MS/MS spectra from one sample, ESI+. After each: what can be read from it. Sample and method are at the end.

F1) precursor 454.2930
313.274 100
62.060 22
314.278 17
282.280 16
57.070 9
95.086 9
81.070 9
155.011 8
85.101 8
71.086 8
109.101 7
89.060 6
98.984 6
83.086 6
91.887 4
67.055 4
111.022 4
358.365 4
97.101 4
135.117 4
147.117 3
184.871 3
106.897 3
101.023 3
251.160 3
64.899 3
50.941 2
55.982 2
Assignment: Fragment formulas: 313.274 C19H37O3+, 282.280 C18H36NO+, 95.086 C7H11+, 81.070 C6H9+, 62.060 C2H8NO+, 57.070 C4H9+. Fragments are those of a lysophosphatidylethanolamine. Mass fits LPE 16:0, C21H44NO7P, as [M+H]+. Retention time: 5.3 min.

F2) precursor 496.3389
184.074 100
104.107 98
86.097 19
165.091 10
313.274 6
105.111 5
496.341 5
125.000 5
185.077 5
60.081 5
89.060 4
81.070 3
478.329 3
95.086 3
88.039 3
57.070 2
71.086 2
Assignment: Main product ions: 184.074 C5H15NO4P+, 165.091 C10H13O2+, 104.107 C5H14NO+, 86.097 C5H12N+. Lipid: LPC 16:0 (C24H50NO7P, [M+H]+). Retention time: 5.3 min.

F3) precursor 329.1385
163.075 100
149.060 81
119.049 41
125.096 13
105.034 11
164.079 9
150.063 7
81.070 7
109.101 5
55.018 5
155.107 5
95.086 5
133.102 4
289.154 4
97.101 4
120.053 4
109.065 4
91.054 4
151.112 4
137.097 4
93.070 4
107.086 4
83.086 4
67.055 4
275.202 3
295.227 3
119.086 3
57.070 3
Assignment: Peaks explained: 163.075 C10H11O2+, 149.060 C9H9O2+, 125.096 C8H13O+, 119.049 C8H7O+. Composition C19H21O5+; not identified further. (p = 1.00). Retention time: 5.3 min.

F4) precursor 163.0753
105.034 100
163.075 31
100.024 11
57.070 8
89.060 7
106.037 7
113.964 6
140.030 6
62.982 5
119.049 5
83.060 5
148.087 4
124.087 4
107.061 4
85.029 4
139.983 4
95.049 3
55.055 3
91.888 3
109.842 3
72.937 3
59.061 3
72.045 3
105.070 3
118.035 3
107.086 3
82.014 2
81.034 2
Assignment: Peaks explained: 119.049 C8H7O+, 105.034 C7H5O+. Composition C10H11O2+; not identified further. (p = 0.94). Retention time: 5.4 min.
Possible structures (probability): 3-hydroxypropyl benzoate, O=C(OCCCO)c1ccccc1 as [M+H-H2O]+ (0.05) | Benzoylacetone, CC(=O)CC(=O)c1ccccc1 as [M+H]+ (0.05) | Allyl benzoate, C=CCOC(=O)c1ccccc1 as [M+H]+ (0.04) | other (0.86)

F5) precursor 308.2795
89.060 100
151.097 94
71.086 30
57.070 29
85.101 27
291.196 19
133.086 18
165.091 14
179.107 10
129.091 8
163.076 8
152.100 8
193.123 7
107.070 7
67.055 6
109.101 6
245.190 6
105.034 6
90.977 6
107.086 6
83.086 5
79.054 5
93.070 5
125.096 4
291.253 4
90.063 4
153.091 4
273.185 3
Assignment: Fragments: 151.097 C6H15O4+, 71.086 C5H11+, 57.070 C4H9+. C16H38NO4+; most likely C16H34O4 as [M+NH4]+. No structure assigned. Class: Organooxygen compounds. (p = 0.94). Retention time: 5.4 min.
Possible structures for C16H34O4 [M+NH4]+ (probability): 2-[2-(2-decoxyethoxy)ethoxy]ethanol, CCCCCCCCCCOCCOCCOCCO (0.49) | 2-[2-[2-(8-methylnonoxy)ethoxy]ethoxy]ethanol, CC(C)CCCCCCCOCCOCCOCCO (0.14) | 2-[2-[2-(3-methylnonoxy)ethoxy]ethoxy]ethanol, CCCCCCC(C)CCOCCOCCOCCO (0.06) | 2-[2-[2-(7-methylnonoxy)ethoxy]ethoxy]ethanol, CCC(C)CCCCCCOCCOCCOCCO (0.04) | other (0.27)

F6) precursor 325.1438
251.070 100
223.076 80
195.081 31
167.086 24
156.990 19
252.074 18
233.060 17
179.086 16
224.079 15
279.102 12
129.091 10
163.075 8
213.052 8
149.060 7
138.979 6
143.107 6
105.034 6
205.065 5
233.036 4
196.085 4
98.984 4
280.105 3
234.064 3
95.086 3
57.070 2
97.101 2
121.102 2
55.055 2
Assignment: C20H21O4+; most likely C20H20O4 as [M+H]+. No structure assigned. (p = 0.96). Retention time: 5.4 min.

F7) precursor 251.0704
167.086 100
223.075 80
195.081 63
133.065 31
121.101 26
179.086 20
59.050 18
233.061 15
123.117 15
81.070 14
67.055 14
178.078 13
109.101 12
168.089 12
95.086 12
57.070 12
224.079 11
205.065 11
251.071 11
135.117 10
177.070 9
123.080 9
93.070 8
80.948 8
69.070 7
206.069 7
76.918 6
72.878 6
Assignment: Fragments: 223.075 C15H11O2+, 167.086 C13H11+. Composition C16H11O3+; not identified further. (p = 1.00). Retention time: 5.4 min.

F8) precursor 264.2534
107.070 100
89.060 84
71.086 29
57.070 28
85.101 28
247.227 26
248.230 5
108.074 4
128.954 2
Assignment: Fragment formulas: 107.070 C4H11O3+, 71.086 C5H11+, 57.070 C4H9+. C14H34NO3+; most likely C14H30O3 as [M+NH4]+. No structure assigned. (p = 0.96). Retention time: 5.4 min.
Possible structures for C14H30O3 [M+NH4]+ (probability): 2-(2-decoxyethoxy)ethanol, CCCCCCCCCCOCCOCCO (0.24) | 2-[2-(8-methylnonoxy)ethoxy]ethanol, CC(C)CCCCCCCOCCOCCO (0.08) | 2-[2-(7-methylnonoxy)ethoxy]ethanol, CCC(C)CCCCCCOCCOCCO (0.04) | other (0.64)

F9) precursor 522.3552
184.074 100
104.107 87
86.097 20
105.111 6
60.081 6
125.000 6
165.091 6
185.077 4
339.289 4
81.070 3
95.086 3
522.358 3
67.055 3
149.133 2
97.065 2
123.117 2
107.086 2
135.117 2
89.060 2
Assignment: Fragments: 184.074 C5H15NO4P+, 165.091 C10H13O2+, 125.000 C2H6O4P+, 104.107 C5H14NO+, 86.097 C5H12N+, 60.081 C3H10N+. LPC 18:1, C26H52NO7P, [M+H]+; lysophosphatidylcholine by its class-specific fragments. Retention time: 5.4 min.

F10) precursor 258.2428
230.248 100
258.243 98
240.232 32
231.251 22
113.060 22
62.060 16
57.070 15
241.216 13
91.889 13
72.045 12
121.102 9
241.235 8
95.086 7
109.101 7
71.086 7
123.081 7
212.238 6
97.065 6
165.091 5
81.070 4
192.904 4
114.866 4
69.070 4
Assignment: C15H32NO2+; most likely C15H31NO2 as [M+H]+. No structure assigned. (p = 0.88). Retention time: 5.4 min.
Possible structures for C15H31NO2 [M+H]+ (probability): CCCCCCCCCCCCN(C=O)CCO (in silico) (0.20) | other (0.80)

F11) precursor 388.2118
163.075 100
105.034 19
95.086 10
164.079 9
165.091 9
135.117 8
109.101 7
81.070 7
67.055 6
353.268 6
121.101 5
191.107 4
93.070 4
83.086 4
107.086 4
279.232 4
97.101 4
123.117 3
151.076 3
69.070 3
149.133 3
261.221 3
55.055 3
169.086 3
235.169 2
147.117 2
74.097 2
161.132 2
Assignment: Fragments: 165.091 C10H13O2+, 163.075 C10H11O2+, 135.117 C10H15+, 109.101 C8H13+, 105.034 C7H5O+, 95.086 C7H11+. Composition C22H30NO5+; not identified further. (p = 0.98). Retention time: 5.5 min.

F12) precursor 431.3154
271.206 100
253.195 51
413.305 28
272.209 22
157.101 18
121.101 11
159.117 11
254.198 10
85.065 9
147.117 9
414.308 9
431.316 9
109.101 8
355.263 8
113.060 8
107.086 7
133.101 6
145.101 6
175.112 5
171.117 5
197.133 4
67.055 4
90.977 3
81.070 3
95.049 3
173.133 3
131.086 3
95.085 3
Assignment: Main product ions: 271.206 C19H27O+, 253.195 C19H25+, 157.101 C12H13+, 121.101 C9H13+. Level 3: related to the [M+H]+ ion of diosgenin, CC1CCC2(OC1)OC1CC3C4CC=C5CC(O)CCC5(C)C4CCC3(C)C1C2C, with +O (+15.9949 Da). Formula C27H42O4, [M+H]+. Likely change: an extra oxygen (hydroxylated or oxidized form). Treat the relationship as a lead only. Retention time: 5.5 min.

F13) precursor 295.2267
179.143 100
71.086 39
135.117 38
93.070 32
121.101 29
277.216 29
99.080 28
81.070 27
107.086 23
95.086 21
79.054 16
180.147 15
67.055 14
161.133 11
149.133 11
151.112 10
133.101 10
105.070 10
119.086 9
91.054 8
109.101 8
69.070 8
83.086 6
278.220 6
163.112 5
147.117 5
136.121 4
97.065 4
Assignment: Fragment formulas: 179.143 C12H19O+, 135.117 C10H15+, 93.070 C7H9+, 71.086 C5H11+. [M+H]+ of FA 18:3;O, C18H30O3; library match, given at the level the spectrum supports. Retention time: 5.6 min.

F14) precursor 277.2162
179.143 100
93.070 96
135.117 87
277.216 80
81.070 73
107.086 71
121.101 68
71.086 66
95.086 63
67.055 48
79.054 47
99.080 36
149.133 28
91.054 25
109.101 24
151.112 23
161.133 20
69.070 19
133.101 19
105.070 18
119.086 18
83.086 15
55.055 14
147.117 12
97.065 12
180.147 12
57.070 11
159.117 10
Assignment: Composition C18H29O2+; not identified further. (p = 1.00). Retention time: 5.6 min.

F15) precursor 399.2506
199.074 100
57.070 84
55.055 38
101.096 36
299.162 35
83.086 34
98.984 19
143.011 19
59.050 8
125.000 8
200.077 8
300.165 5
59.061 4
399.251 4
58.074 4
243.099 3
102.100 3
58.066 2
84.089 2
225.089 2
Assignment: Assigned ions: 199.074 C6H16O5P+, 101.096 C6H13O+, 57.070 C4H9+, 55.055 C4H7+. Tri(butoxyethyl)phosphate, CCCCOCCOP(=O)(OCCOCCCC)OCCOCCCC; C18H39O7P, [M+H]+. No standard was run. (p = 0.97). Retention time: 5.6 min.
Possible structures for C18H39O7P [M+H]+ (probability): Tri(butoxyethyl)phosphate, CCCCOCCOP(=O)(OCCOCCCC)OCCOCCCC (0.97) | other (0.03)

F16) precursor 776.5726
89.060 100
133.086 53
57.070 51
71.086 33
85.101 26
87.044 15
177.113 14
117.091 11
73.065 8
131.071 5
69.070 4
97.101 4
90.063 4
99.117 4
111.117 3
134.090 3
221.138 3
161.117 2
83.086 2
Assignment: Peaks explained: 133.086 C6H13O3+, 89.060 C4H9O2+, 57.070 C4H9+. C38H82NO14+; most likely C38H78O14 as [M+NH4]+. No structure assigned. Class: Organooxygen compounds. (p = 0.93). Retention time: 5.6 min.
Possible structures for C38H78O14 [M+NH4]+ (probability): CCCCCCCCCCCCOCCOCCOCCOCCOCCOCCOCCOCCOCCOCCOCCOCCOCCO (0.47) | other (0.53)

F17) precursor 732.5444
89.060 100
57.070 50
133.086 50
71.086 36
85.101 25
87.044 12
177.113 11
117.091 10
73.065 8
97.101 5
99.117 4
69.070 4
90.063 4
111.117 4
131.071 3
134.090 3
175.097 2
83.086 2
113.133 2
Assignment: Assigned ions: 89.060 C4H9O2+, 57.070 C4H9+. C36H78NO13+; most likely C36H74O13 as [M+NH4]+. No structure assigned. Class: Organooxygen compounds. (p = 0.92). Retention time: 5.6 min.
Possible structures for C36H74O13 [M+NH4]+ (probability): CCCCCCCCCCCCOCCOCCOCCOCCOCCOCCOCCOCCOCCOCCOCCOCCO (0.46) | other (0.54)

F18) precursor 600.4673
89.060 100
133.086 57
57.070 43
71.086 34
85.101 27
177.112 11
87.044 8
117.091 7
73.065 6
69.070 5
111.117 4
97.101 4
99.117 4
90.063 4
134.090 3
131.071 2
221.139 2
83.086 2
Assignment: Peaks explained: 133.086 C6H13O3+, 89.060 C4H9O2+, 57.070 C4H9+. Putatively Polidocanol (C30H62O10, [M+NH4]+): CCCCCCCCCCCCOCCOCCOCCOCCOCCOCCOCCOCCOCCO Branching and double-bond position are not determined by this spectrum. Retention time: 5.7 min.

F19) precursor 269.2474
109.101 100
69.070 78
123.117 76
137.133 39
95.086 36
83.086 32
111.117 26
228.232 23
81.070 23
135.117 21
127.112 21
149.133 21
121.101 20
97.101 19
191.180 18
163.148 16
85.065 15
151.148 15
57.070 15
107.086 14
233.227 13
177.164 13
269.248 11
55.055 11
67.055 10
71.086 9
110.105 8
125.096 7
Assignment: Main product ions: 123.117 C9H15+, 109.101 C8H13+, 69.070 C5H9+. C17H33O2+; most likely C17H32O2 as [M+H]+. No structure assigned. (p = 0.86). Retention time: 5.7 min.
Possible structures for C17H32O2 [M+H]+ (probability): CC(O)CC1C(C)(O)CCC2C(C)(C)CCCC21C (0.16) | other (0.84)

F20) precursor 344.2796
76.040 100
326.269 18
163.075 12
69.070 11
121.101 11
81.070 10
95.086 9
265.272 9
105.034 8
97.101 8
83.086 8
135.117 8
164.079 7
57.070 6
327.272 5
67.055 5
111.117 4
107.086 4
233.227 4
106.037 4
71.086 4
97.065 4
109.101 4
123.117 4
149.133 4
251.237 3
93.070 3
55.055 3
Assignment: Main product ions: 326.269 C19H36NO3+, 163.075 C10H11O2+, 76.040 C2H6NO2+. Composition C19H38NO4+; not identified further. Class: Carboxylic acids and derivatives. (p = 1.00). Retention time: 5.8 min.

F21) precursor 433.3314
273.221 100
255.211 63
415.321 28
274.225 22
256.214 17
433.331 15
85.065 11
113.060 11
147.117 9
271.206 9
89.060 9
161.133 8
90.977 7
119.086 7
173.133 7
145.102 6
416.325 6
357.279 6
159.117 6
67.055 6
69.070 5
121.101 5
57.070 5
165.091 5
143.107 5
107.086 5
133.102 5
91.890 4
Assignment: Peaks explained: 415.321 C27H43O3+, 273.221 C19H29O+, 255.211 C19H27+, 85.065 C5H9O+. Composition C27H45O4+; not identified further. (p = 1.00). Retention time: 5.8 min.

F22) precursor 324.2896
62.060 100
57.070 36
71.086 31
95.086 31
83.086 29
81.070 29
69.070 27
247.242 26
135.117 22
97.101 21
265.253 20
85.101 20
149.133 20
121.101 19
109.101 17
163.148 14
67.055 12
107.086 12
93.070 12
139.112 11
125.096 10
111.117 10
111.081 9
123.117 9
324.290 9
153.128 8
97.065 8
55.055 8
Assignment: Fragments: 95.086 C7H11+, 83.086 C6H11+, 81.070 C6H9+, 71.086 C5H11+, 62.060 C2H8NO+, 57.070 C4H9+. NAE 18:2, C20H37NO2, [M+H]+; N-acylethanolamine by its class-specific fragments. The chain is known only by its carbons and double bonds. Retention time: 5.9 min.
